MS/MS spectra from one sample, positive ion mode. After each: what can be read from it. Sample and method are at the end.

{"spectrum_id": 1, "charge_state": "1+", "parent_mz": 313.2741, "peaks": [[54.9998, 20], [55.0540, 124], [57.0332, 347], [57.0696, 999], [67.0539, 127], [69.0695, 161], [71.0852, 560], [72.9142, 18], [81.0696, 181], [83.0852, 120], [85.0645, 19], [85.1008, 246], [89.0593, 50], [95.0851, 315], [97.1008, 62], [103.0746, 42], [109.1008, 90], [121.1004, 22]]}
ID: Composition C19H37O3+; not identified further.
Annotated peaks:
55.0540 C4H7+
57.0332 C3H5O+
57.0696 C4H9+
67.0539 C5H7+
69.0695 C5H9+
71.0852 C5H11+
81.0696 C6H9+
83.0852 C6H11+
85.1008 C6H13+
95.0851 C7H11+
97.1008 C7H13+
103.0746 C5H11O2+
109.1008 C8H13+

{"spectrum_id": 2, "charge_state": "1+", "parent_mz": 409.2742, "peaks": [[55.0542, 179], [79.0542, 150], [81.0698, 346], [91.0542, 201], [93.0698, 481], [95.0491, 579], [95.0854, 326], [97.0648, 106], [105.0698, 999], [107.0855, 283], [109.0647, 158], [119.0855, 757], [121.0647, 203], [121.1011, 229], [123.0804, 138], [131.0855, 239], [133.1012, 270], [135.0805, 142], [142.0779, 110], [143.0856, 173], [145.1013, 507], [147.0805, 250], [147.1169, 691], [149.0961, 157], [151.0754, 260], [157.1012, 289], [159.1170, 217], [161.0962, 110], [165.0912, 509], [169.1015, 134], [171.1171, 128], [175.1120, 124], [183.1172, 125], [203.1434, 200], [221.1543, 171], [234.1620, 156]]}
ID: Composition C27H37O3+; not identified further.
Annotated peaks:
55.0542 C4H7+
79.0542 C6H7+
81.0698 C6H9+
91.0542 C7H7+
93.0698 C7H9+
95.0491 C6H7O+
95.0854 C7H11+
97.0648 C6H9O+
105.0698 C8H9+
107.0855 C8H11+
109.0647 C7H9O+
119.0855 C9H11+
121.0647 C8H9O+
121.1011 C9H13+
123.0804 C8H11O+
131.0855 C10H11+
133.1012 C10H13+
135.0805 C9H11O+
142.0779 C11H10+•
143.0856 C11H11+
145.1013 C11H13+
147.0805 C10H11O+
147.1169 C11H15+
149.0961 C10H13O+
151.0754 C9H11O2+
157.1012 C12H13+
159.1170 C12H15+
161.0962 C11H13O+
165.0912 C10H13O2+
169.1015 C13H13+
171.1171 C13H15+
175.1120 C12H15O+
183.1172 C14H15+
203.1434 C14H19O+

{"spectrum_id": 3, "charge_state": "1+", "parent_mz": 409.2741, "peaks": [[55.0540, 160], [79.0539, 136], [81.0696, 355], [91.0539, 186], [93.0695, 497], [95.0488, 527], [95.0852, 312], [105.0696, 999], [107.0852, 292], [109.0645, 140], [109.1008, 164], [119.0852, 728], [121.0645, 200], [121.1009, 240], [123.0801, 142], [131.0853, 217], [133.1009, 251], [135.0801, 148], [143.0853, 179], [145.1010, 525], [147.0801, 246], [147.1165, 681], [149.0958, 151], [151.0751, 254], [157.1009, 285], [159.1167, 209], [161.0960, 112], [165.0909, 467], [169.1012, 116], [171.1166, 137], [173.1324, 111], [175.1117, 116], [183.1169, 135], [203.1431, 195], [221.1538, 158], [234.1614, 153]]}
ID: Composition C27H37O3+; not identified further.
Annotated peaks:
55.0540 C4H7+
79.0539 C6H7+
81.0696 C6H9+
91.0539 C7H7+
93.0695 C7H9+
95.0488 C6H7O+
95.0852 C7H11+
105.0696 C8H9+
107.0852 C8H11+
109.0645 C7H9O+
109.1008 C8H13+
119.0852 C9H11+
121.0645 C8H9O+
121.1009 C9H13+
123.0801 C8H11O+
131.0853 C10H11+
133.1009 C10H13+
135.0801 C9H11O+
143.0853 C11H11+
145.1010 C11H13+
147.0801 C10H11O+
147.1165 C11H15+
149.0958 C10H13O+
151.0751 C9H11O2+
157.1009 C12H13+
159.1167 C12H15+
161.0960 C11H13O+
165.0909 C10H13O2+
169.1012 C13H13+
171.1166 C13H15+
173.1324 C13H17+
175.1117 C12H15O+
183.1169 C14H15+
203.1431 C14H19O+
221.1538 C14H21O2+ (C13H16O lost)
234.1614 C15H22O2+•

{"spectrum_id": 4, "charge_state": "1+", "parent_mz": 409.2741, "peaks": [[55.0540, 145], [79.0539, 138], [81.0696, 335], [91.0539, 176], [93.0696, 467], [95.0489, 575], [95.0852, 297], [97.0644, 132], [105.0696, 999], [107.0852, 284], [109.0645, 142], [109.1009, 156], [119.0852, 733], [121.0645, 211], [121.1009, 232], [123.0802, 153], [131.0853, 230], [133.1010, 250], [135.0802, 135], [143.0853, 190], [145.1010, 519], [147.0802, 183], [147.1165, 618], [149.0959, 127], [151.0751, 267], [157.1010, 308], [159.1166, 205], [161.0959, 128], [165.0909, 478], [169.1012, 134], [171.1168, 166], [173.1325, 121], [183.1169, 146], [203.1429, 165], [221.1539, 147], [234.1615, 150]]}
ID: Composition C27H37O3+; not identified further.
Annotated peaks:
55.0540 C4H7+
79.0539 C6H7+
81.0696 C6H9+
91.0539 C7H7+
93.0696 C7H9+
95.0489 C6H7O+
95.0852 C7H11+
97.0644 C6H9O+
105.0696 C8H9+
107.0852 C8H11+
109.0645 C7H9O+
109.1009 C8H13+
119.0852 C9H11+
121.0645 C8H9O+
121.1009 C9H13+
123.0802 C8H11O+
131.0853 C10H11+
133.1010 C10H13+
135.0802 C9H11O+
143.0853 C11H11+
145.1010 C11H13+
147.0802 C10H11O+
147.1165 C11H15+
149.0959 C10H13O+
151.0751 C9H11O2+
157.1010 C12H13+
159.1166 C12H15+
161.0959 C11H13O+
165.0909 C10H13O2+
169.1012 C13H13+
171.1168 C13H15+
173.1325 C13H17+
183.1169 C14H15+
203.1429 C14H19O+
221.1539 C14H21O2+ (C13H16O lost)
234.1615 C15H22O2+•

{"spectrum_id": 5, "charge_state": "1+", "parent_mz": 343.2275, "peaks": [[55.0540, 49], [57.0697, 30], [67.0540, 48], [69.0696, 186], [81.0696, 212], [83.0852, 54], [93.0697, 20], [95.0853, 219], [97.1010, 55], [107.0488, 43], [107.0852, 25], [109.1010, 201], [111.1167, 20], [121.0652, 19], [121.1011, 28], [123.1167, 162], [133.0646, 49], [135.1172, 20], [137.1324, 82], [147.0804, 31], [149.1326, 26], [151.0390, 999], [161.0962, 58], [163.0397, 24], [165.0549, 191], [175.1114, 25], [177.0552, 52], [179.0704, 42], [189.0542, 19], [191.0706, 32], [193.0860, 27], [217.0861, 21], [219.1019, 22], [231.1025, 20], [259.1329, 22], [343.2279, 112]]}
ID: Level 3: related to the [M+H-H2O]+ ion of 4-hydroxy-3-[(2E,6E)-4-hydroxy-3,7,11-trimethyldodeca-2,6,10-trienyl]benzoic acid, CC(C)=CCCC(C)=CCC(O)C(C)=CCc1cc(C(=O)O)ccc1O, with +H2 (+2.0157 Da). 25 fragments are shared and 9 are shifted. That gives C22H31O3+. Reads as two more hydrogens (a reduced form). Treat the relationship as a lead only.
Annotated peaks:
55.0540 C4H7+
57.0697 C4H9+
67.0540 C5H7+
69.0696 C5H9+
81.0696 C6H9+
83.0852 C6H11+
93.0697 C7H9+
95.0853 C7H11+
97.1010 C7H13+
107.0852 C8H11+
109.1010 C8H13+
111.1167 C8H15+
121.1011 C9H13+
123.1167 C9H15+
133.0646 C9H9O+
135.1172 C10H15+
137.1324 C10H17+
147.0804 C10H11O+ (C12H20O2 lost)
149.1326 C11H17+ (C11H14O3 lost)
151.0390 C8H7O3+ (C14H24 lost)
161.0962 C11H13O+ (C11H18O2 lost)
165.0549 C9H9O3+ (C13H22 lost)
175.1114 C12H15O+ (C10H16O2 lost)
177.0552 C10H9O3+ (C12H22 lost)
179.0704 C10H11O3+ (C12H20 lost)
189.0542 C11H9O3+ (C11H22 lost)
191.0706 C11H11O3+ (C11H20 lost)
193.0860 C11H13O3+ (C11H18 lost)
217.0861 C13H13O3+ (C9H18 lost)
219.1019 C13H15O3+ (C9H16 lost)
259.1329 C16H19O3+ (C6H12 lost)
343.2279 C22H31O3+ (precursor)

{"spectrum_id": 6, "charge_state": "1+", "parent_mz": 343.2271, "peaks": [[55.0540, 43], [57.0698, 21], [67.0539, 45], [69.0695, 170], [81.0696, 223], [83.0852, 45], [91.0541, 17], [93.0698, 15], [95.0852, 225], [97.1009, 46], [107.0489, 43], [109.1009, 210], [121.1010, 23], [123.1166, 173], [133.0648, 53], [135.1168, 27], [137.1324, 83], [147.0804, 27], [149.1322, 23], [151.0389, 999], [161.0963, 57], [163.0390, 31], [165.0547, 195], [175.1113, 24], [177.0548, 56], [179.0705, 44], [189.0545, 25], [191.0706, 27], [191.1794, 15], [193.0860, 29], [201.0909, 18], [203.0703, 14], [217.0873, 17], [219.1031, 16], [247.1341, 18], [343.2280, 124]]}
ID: Level 3: related to the [M+H-H2O]+ ion of 4-hydroxy-3-[(2E,6E)-4-hydroxy-3,7,11-trimethyldodeca-2,6,10-trienyl]benzoic acid, CC(C)=CCCC(C)=CCC(O)C(C)=CCc1cc(C(=O)O)ccc1O, with +H2 (+2.0157 Da). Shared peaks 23, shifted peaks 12. Ion formula C22H31O3+. Likely change: two more hydrogens (a reduced form). The scaffold is a hypothesis.
Annotated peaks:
55.0540 C4H7+
57.0698 C4H9+
67.0539 C5H7+
69.0695 C5H9+
81.0696 C6H9+
83.0852 C6H11+
91.0541 C7H7+
93.0698 C7H9+
95.0852 C7H11+
97.1009 C7H13+
109.1009 C8H13+
121.1010 C9H13+
123.1166 C9H15+
133.0648 C9H9O+
135.1168 C10H15+
137.1324 C10H17+
147.0804 C10H11O+ (C12H20O2 lost)
149.1322 C11H17+ (C11H14O3 lost)
151.0389 C8H7O3+ (C14H24 lost)
161.0963 C11H13O+ (C11H18O2 lost)
163.0390 C9H7O3+ (C13H24 lost)
165.0547 C9H9O3+ (C13H22 lost)
175.1113 C12H15O+ (C10H16O2 lost)
177.0548 C10H9O3+ (C12H22 lost)
179.0705 C10H11O3+ (C12H20 lost)
189.0545 C11H9O3+ (C11H22 lost)
191.0706 C11H11O3+ (C11H20 lost)
191.1794 C14H23+ (C8H8O3 lost)
193.0860 C11H13O3+ (C11H18 lost)
203.0703 C12H11O3+ (C10H20 lost)
343.2280 C22H31O3+ (precursor)

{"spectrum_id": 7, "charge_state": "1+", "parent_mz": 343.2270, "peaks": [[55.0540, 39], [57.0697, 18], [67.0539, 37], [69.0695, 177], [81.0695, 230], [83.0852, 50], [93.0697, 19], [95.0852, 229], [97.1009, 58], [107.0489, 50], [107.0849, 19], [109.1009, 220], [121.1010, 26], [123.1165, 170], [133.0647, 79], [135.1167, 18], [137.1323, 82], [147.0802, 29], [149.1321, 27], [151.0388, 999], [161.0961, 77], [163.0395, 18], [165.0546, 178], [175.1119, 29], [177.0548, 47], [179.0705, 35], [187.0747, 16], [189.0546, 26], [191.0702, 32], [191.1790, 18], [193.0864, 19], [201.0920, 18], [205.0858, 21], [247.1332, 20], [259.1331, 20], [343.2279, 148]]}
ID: Level 3: related to the [M+H-H2O]+ ion of 4-hydroxy-3-[(2E,6E)-4-hydroxy-3,7,11-trimethyldodeca-2,6,10-trienyl]benzoic acid, CC(C)=CCCC(C)=CCC(O)C(C)=CCc1cc(C(=O)O)ccc1O, with +H2 (+2.0157 Da). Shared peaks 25, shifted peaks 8. Ion formula C22H31O3+. Suggests two more hydrogens (a reduced form). The formula is firmer than the structure.
Annotated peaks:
55.0540 C4H7+
57.0697 C4H9+
67.0539 C5H7+
69.0695 C5H9+
81.0695 C6H9+
83.0852 C6H11+
93.0697 C7H9+
95.0852 C7H11+
97.1009 C7H13+
107.0849 C8H11+
109.1009 C8H13+
121.1010 C9H13+
123.1165 C9H15+
133.0647 C9H9O+
135.1167 C10H15+
137.1323 C10H17+
147.0802 C10H11O+ (C12H20O2 lost)
149.1321 C11H17+ (C11H14O3 lost)
151.0388 C8H7O3+ (C14H24 lost)
161.0961 C11H13O+ (C11H18O2 lost)
163.0395 C9H7O3+ (C13H24 lost)
165.0546 C9H9O3+ (C13H22 lost)
175.1119 C12H15O+ (C10H16O2 lost)
177.0548 C10H9O3+ (C12H22 lost)
179.0705 C10H11O3+ (C12H20 lost)
189.0546 C11H9O3+ (C11H22 lost)
191.0702 C11H11O3+ (C11H20 lost)
191.1790 C14H23+ (C8H8O3 lost)
193.0864 C11H13O3+ (C11H18 lost)
205.0858 C12H13O3+ (C10H18 lost)
247.1332 C15H19O3+ (C7H12 lost)
259.1331 C16H19O3+ (C6H12 lost)
343.2279 C22H31O3+ (precursor)

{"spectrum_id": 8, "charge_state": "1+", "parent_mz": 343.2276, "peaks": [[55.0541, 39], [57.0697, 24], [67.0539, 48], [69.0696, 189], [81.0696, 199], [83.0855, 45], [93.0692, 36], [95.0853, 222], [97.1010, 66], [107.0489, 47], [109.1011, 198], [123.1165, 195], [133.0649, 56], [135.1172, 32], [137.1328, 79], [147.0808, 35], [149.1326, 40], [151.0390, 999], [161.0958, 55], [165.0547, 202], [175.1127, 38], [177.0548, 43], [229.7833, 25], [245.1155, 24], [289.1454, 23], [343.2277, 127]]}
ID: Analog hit: 4-hydroxy-3-[(2E,6E)-4-hydroxy-3,7,11-trimethyldodeca-2,6,10-trienyl]benzoic acid | CC(C)=CCCC(C)=CCC(O)C(C)=CCc1cc(C(=O)O)ccc1O | [M+H-H2O]+ | delta +2.0157 | +H2. 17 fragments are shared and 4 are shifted. Ion formula C22H31O3+. The scaffold is a hypothesis.
Annotated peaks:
55.0541 C4H7+
57.0697 C4H9+
67.0539 C5H7+
69.0696 C5H9+
81.0696 C6H9+
83.0855 C6H11+
93.0692 C7H9+
95.0853 C7H11+
97.1010 C7H13+
109.1011 C8H13+
123.1165 C9H15+
133.0649 C9H9O+
135.1172 C10H15+
137.1328 C10H17+
147.0808 C10H11O+ (C12H20O2 lost)
149.1326 C11H17+ (C11H14O3 lost)
151.0390 C8H7O3+ (C14H24 lost)
161.0958 C11H13O+ (C11H18O2 lost)
165.0547 C9H9O3+ (C13H22 lost)
177.0548 C10H9O3+ (C12H22 lost)
343.2277 C22H31O3+ (precursor)

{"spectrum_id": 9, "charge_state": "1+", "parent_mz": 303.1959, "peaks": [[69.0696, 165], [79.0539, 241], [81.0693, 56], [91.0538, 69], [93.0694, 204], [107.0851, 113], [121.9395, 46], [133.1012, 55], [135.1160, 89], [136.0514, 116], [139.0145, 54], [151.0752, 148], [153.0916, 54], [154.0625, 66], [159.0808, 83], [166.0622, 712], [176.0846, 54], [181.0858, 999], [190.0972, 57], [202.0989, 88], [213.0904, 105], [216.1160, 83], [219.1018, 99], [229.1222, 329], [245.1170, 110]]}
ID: Composition C19H27O3+; not identified further.
Annotated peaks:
69.0696 C5H9+
79.0539 C6H7+
81.0693 C6H9+
91.0538 C7H7+
93.0694 C7H9+
107.0851 C8H11+ (C11H16O3 lost)
133.1012 C10H13+ (C9H14O3 lost)
135.1160 C10H15+ (C9H12O3 lost)
136.0514 C8H8O2+•
151.0752 C9H11O2+ (C10H16O lost)
153.0916 C9H13O2+ (C10H14O lost)
159.0808 C11H11O+ (C8H16O2 lost)
166.0622 C9H10O3+•
181.0858 C10H13O3+ (C9H14 lost)
219.1018 C13H15O3+ (C6H12 lost)
229.1222 C15H17O2+ (C4H10O lost)
245.1170 C15H17O3+ (C4H10 lost)

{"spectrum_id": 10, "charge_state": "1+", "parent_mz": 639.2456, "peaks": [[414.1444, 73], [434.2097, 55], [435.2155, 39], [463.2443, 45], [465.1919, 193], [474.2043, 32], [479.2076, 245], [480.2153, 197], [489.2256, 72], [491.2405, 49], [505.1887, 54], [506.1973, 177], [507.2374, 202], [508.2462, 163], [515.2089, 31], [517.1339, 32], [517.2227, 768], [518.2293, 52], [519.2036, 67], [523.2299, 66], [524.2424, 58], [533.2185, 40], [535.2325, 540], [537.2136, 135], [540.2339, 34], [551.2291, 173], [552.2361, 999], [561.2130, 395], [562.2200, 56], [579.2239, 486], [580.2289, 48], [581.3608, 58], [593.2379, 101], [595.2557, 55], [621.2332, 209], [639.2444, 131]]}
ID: Ion C35H35N4O8+, likely [M+H]+ of C35H34N4O8; structure open. Class: Tetrapyrroles and derivatives.
Annotated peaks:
414.1444 C24H20N3O4+
434.2097 C30H28NO2+
465.1919 C28H25N4O3+ (C7H10O5 lost)
479.2076 C29H27N4O3+ (C6H8O5 lost)
480.2153 C31H30NO4+ (C4H5N3O4 lost)
508.2462 C33H34NO4+ (C2HN3O4 lost)
517.2227 C32H29N4O3+ (C3H6O5 lost)
524.2424 C33H34NO5+ (C2HN3O3 lost)
552.2361 C34H34NO6+ (CHN3O2 lost)
561.2130 C33H29N4O5+ (C2H6O3 lost)
593.2379 C34H33N4O6+ (CH2O2 lost)
595.2557 C34H35N4O6+ (CO2 lost)
621.2332 C35H33N4O7+ (H2O lost)
639.2444 C35H35N4O8+ (precursor)

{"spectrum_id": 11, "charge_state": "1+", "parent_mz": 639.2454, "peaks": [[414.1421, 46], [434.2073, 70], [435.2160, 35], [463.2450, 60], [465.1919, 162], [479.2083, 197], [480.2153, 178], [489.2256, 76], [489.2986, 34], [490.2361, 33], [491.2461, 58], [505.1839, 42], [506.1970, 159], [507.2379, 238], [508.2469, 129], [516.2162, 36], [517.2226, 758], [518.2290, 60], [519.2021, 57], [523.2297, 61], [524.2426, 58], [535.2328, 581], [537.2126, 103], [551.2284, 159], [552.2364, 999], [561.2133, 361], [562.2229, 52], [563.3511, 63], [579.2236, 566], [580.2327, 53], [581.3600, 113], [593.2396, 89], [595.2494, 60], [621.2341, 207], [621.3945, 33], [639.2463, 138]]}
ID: Ion C35H35N4O8+, likely [M+H]+ of C35H34N4O8; structure open.
Annotated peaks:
434.2073 C25H28N3O4+
465.1919 C28H25N4O3+ (C7H10O5 lost)
479.2083 C31H29NO4+•
480.2153 C31H30NO4+ (C4H5N3O4 lost)
505.1839 C29H29O8+ (C6H6N4 lost)
508.2469 C33H34NO4+ (C2HN3O4 lost)
517.2226 C32H29N4O3+ (C3H6O5 lost)
519.2021 C31H27N4O4+ (C4H8O4 lost)
524.2426 C33H34NO5+ (C2HN3O3 lost)
537.2126 C31H29N4O5+ (C4H6O3 lost)
551.2284 C32H31N4O5+ (C3H4O3 lost)
552.2364 C34H34NO6+ (CHN3O2 lost)
579.2236 C33H31N4O6+ (C2H4O2 lost)
593.2396 C34H33N4O6+ (CH2O2 lost)
621.2341 C35H33N4O7+ (H2O lost)
639.2463 C35H35N4O8+ (precursor)

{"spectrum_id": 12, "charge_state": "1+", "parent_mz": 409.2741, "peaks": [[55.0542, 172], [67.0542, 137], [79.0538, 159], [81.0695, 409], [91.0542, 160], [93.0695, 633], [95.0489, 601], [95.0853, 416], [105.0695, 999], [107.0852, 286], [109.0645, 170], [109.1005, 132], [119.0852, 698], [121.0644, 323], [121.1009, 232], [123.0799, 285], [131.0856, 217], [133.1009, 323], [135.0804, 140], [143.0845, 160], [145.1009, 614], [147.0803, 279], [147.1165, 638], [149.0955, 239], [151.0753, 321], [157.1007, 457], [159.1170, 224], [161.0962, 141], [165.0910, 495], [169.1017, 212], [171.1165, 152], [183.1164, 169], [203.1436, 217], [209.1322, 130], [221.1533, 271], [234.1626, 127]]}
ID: Composition C27H37O3+; not identified further.
Annotated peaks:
55.0542 C4H7+
67.0542 C5H7+
79.0538 C6H7+
81.0695 C6H9+
91.0542 C7H7+
93.0695 C7H9+
95.0489 C6H7O+
95.0853 C7H11+
105.0695 C8H9+
107.0852 C8H11+
109.0645 C7H9O+
109.1005 C8H13+
119.0852 C9H11+
121.0644 C8H9O+
121.1009 C9H13+
123.0799 C8H11O+
131.0856 C10H11+
133.1009 C10H13+
135.0804 C9H11O+
143.0845 C11H11+
145.1009 C11H13+
147.0803 C10H11O+
147.1165 C11H15+
149.0955 C10H13O+
151.0753 C9H11O2+
157.1007 C12H13+
159.1170 C12H15+
161.0962 C11H13O+
165.0910 C10H13O2+
169.1017 C13H13+
171.1165 C13H15+
183.1164 C14H15+
209.1322 C16H17+
221.1533 C14H21O2+ (C13H16O lost)

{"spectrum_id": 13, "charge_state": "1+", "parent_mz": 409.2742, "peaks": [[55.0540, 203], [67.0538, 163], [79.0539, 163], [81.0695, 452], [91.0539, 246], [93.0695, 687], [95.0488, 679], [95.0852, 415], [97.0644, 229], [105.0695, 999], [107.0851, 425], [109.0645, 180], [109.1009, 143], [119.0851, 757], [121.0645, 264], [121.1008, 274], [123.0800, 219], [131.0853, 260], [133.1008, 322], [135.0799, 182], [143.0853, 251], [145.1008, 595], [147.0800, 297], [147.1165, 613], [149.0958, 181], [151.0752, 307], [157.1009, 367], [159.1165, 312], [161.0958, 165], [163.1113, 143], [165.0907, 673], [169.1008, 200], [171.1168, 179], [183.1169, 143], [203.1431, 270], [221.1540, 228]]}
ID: Ion C27H37O3+, likely [M+H]+ of C27H36O3; structure open.
Annotated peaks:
55.0540 C4H7+
67.0538 C5H7+
79.0539 C6H7+
81.0695 C6H9+
91.0539 C7H7+
93.0695 C7H9+
95.0488 C6H7O+
95.0852 C7H11+
97.0644 C6H9O+
105.0695 C8H9+
107.0851 C8H11+
109.0645 C7H9O+
109.1009 C8H13+
119.0851 C9H11+
121.0645 C8H9O+
121.1008 C9H13+
123.0800 C8H11O+
131.0853 C10H11+
133.1008 C10H13+
135.0799 C9H11O+
143.0853 C11H11+
145.1008 C11H13+
147.0800 C10H11O+
147.1165 C11H15+
149.0958 C10H13O+
151.0752 C9H11O2+
157.1009 C12H13+
159.1165 C12H15+
161.0958 C11H13O+
163.1113 C11H15O+
165.0907 C10H13O2+
169.1008 C13H13+
171.1168 C13H15+
183.1169 C14H15+
203.1431 C14H19O+
221.1540 C14H21O2+ (C13H16O lost)
Structure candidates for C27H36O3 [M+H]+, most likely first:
Apo-10'-violaxanthal, CC(C=CC=O)=CC=CC=C(C)C=CC=C(C)C=CC12OC1(C)CC(O)CC2(C)C: 0.23
CC(C=CC=O)=CC=CC=C(C)C=CC=C(C)C1C=C2C(C)(C)CC(O)CC2(C)O1 (in silico): 0.05
CC(=O)CCCC(C)(C)C(=O)C=CC(C)=CC=CC(C)=CC=CC=C(C)C=CC=O: 0.03
none of these: 0.69

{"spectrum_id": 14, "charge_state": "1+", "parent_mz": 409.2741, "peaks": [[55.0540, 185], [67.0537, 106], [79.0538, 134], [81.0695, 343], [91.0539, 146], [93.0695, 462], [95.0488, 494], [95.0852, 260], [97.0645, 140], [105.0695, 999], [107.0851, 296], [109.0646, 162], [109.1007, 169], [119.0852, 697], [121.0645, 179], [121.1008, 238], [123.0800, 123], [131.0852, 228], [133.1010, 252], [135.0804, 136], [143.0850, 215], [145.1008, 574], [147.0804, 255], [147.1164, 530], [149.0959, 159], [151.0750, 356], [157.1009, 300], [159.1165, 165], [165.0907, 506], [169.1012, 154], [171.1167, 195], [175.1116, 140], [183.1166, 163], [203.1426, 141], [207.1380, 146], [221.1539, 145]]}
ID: Composition C27H37O3+; not identified further. Class: Prenol lipids.
Annotated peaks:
55.0540 C4H7+
67.0537 C5H7+
79.0538 C6H7+
81.0695 C6H9+
91.0539 C7H7+
93.0695 C7H9+
95.0488 C6H7O+
95.0852 C7H11+
97.0645 C6H9O+
105.0695 C8H9+
107.0851 C8H11+
109.0646 C7H9O+
109.1007 C8H13+
119.0852 C9H11+
121.0645 C8H9O+
121.1008 C9H13+
123.0800 C8H11O+
131.0852 C10H11+
133.1010 C10H13+
135.0804 C9H11O+
143.0850 C11H11+
145.1008 C11H13+
147.0804 C10H11O+
147.1164 C11H15+
149.0959 C10H13O+
151.0750 C9H11O2+
157.1009 C12H13+
159.1165 C12H15+
165.0907 C10H13O2+
169.1012 C13H13+
171.1167 C13H15+
175.1116 C12H15O+
183.1166 C14H15+
203.1426 C14H19O+
207.1380 C13H19O2+
221.1539 C14H21O2+ (C13H16O lost)

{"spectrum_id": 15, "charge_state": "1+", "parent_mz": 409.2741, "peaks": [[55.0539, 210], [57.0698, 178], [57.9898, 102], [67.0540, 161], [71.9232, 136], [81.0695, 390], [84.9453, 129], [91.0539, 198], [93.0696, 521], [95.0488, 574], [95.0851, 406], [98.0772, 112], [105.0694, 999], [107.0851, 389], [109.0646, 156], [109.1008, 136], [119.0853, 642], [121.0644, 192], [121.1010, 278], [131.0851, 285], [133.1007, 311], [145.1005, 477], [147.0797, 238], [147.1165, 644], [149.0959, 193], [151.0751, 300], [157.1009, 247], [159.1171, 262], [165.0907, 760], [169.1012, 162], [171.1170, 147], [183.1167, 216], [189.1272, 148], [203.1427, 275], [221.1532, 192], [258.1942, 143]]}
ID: Composition C27H37O3+; not identified further.
Annotated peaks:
55.0539 C4H7+
57.0698 C4H9+
67.0540 C5H7+
81.0695 C6H9+
91.0539 C7H7+
93.0696 C7H9+
95.0488 C6H7O+
95.0851 C7H11+
105.0694 C8H9+
107.0851 C8H11+
109.0646 C7H9O+
109.1008 C8H13+
119.0853 C9H11+
121.0644 C8H9O+
121.1010 C9H13+
131.0851 C10H11+
133.1007 C10H13+
145.1005 C11H13+
147.0797 C10H11O+
147.1165 C11H15+
149.0959 C10H13O+
151.0751 C9H11O2+
157.1009 C12H13+
159.1171 C12H15+
165.0907 C10H13O2+
169.1012 C13H13+
171.1170 C13H15+
183.1167 C14H15+
189.1272 C13H17O+
203.1427 C14H19O+
221.1532 C14H21O2+ (C13H16O lost)

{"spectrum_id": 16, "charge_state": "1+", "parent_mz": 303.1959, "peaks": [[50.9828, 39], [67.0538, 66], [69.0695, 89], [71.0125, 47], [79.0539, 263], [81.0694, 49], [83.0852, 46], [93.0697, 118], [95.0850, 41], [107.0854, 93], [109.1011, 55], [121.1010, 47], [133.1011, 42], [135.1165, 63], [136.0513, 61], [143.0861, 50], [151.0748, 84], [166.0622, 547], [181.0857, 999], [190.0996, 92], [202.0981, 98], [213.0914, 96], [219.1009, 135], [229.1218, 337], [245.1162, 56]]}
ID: Composition C19H27O3+; not identified further.
Annotated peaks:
67.0538 C5H7+
69.0695 C5H9+
71.0125 C3H3O2+
79.0539 C6H7+
81.0694 C6H9+
83.0852 C6H11+
93.0697 C7H9+
95.0850 C7H11+
107.0854 C8H11+ (C11H16O3 lost)
109.1011 C8H13+ (C11H14O3 lost)
121.1010 C9H13+ (C10H14O3 lost)
133.1011 C10H13+ (C9H14O3 lost)
135.1165 C10H15+ (C9H12O3 lost)
143.0861 C11H11+ (C8H16O3 lost)
151.0748 C9H11O2+ (C10H16O lost)
166.0622 C9H10O3+•
181.0857 C10H13O3+ (C9H14 lost)
219.1009 C13H15O3+ (C6H12 lost)
229.1218 C15H17O2+ (C4H10O lost)
245.1162 C15H17O3+ (C4H10 lost)

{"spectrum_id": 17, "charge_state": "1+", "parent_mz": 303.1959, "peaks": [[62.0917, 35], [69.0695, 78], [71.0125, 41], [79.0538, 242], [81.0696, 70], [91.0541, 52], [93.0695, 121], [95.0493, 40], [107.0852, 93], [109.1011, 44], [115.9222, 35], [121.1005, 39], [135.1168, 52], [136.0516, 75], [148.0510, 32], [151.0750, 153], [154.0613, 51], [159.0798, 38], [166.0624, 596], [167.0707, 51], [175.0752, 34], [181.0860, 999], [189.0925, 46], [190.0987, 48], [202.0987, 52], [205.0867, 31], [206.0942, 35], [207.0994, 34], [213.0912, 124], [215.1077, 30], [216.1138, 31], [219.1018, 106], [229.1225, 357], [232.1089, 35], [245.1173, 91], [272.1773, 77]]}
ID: Composition C19H27O3+; not identified further.
Annotated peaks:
69.0695 C5H9+
71.0125 C3H3O2+
79.0538 C6H7+
81.0696 C6H9+
91.0541 C7H7+
93.0695 C7H9+
95.0493 C6H7O+
107.0852 C8H11+ (C11H16O3 lost)
109.1011 C8H13+ (C11H14O3 lost)
135.1168 C10H15+ (C9H12O3 lost)
151.0750 C9H11O2+ (C10H16O lost)
166.0624 C9H10O3+•
167.0707 C9H11O3+ (C10H16 lost)
181.0860 C10H13O3+ (C9H14 lost)
219.1018 C13H15O3+ (C6H12 lost)
229.1225 C15H17O2+ (C4H10O lost)
245.1173 C15H17O3+ (C4H10 lost)

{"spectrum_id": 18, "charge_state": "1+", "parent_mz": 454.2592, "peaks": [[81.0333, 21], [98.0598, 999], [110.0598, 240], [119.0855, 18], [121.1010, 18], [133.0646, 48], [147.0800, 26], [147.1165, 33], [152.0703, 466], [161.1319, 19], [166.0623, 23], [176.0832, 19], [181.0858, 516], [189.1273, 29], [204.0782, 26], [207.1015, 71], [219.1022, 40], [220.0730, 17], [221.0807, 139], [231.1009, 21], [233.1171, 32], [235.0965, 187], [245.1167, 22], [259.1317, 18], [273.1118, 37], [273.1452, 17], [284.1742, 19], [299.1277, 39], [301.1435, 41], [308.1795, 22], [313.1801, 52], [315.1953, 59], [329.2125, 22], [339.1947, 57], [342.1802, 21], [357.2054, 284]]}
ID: Tentative composition C27H36NO5+.
Annotated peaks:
98.0598 C5H8NO+
110.0598 C6H8NO+
133.0646 C9H9O+
152.0703 C8H10NO2+
181.0858 C10H13O3+
207.1015 C12H15O3+
221.0807 C12H13O4+
235.0965 C13H15O4+
301.1435 C18H21O4+ (C9H15NO lost)
313.1801 C20H25O3+ (C7H11NO2 lost)
315.1953 C20H27O3+ (C7H9NO2 lost)
339.1947 C22H27O3+ (C5H9NO2 lost)
357.2054 C22H29O4+ (C5H7NO lost)
